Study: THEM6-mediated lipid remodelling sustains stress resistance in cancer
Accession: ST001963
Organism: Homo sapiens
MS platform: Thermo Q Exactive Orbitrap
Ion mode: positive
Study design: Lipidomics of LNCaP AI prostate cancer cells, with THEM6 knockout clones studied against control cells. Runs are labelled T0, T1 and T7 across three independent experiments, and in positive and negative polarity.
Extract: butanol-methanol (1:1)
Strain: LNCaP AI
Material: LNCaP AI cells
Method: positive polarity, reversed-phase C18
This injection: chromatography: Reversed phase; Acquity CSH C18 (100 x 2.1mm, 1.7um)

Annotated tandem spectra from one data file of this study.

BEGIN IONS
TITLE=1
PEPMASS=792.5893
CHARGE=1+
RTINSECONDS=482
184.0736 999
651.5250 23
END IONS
Lipid: PC O-38:6 (C46H82NO7P, [M+H]+).
Fragment ions: 184.0736 C5H15NO4P+

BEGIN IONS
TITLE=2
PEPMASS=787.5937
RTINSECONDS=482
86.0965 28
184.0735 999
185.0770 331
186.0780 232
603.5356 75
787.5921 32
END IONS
No confident match or formula.

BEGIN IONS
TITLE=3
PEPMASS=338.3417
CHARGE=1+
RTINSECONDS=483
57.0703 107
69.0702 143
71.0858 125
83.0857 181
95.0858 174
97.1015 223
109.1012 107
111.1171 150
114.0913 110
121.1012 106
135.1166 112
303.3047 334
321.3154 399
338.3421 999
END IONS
FA 22:1 amide, C22H43NO, [M+H]+ (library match).
Fragment ions: 57.0703 C4H9+ | 69.0702 C5H9+ | 71.0858 C5H11+ | 83.0857 C6H11+ | 95.0858 C7H11+ | 97.1015 C7H13+ | 109.1012 C8H13+ | 111.1171 C8H15+ | 114.0913 C6H12NO+ | 121.1012 C9H13+ | 135.1166 C10H15+ | 303.3047 C22H39+ loss of H2O + NH3 | 321.3154 C22H41O+ loss of NH3 | 338.3421 precursor

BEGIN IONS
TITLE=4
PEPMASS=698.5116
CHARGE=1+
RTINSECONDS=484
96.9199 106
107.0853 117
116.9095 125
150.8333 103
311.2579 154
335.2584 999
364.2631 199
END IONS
C39H73NO7P+; most likely C39H72NO7P as [M+H]+. No structure assigned. Confidence 0.98.
Fragment ions: 107.0853 C8H11+ | 311.2579 C19H35O3+ | 335.2584 C21H35O3+

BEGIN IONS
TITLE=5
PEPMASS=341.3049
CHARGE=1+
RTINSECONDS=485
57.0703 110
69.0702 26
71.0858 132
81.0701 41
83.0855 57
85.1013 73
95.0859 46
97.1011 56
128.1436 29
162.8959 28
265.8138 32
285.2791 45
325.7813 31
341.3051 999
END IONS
Composition C21H41O3+; not identified further. Possibly formed in the source. Confidence 1.00.
Fragment ions: 57.0703 C4H9+ | 69.0702 C5H9+ | 71.0858 C5H11+ | 81.0701 C6H9+ | 83.0855 C6H11+ | 85.1013 C6H13+ | 95.0859 C7H11+ | 97.1011 C7H13+ | 285.2791 C18H37O2+ loss of C3H4O | 341.3051 precursor
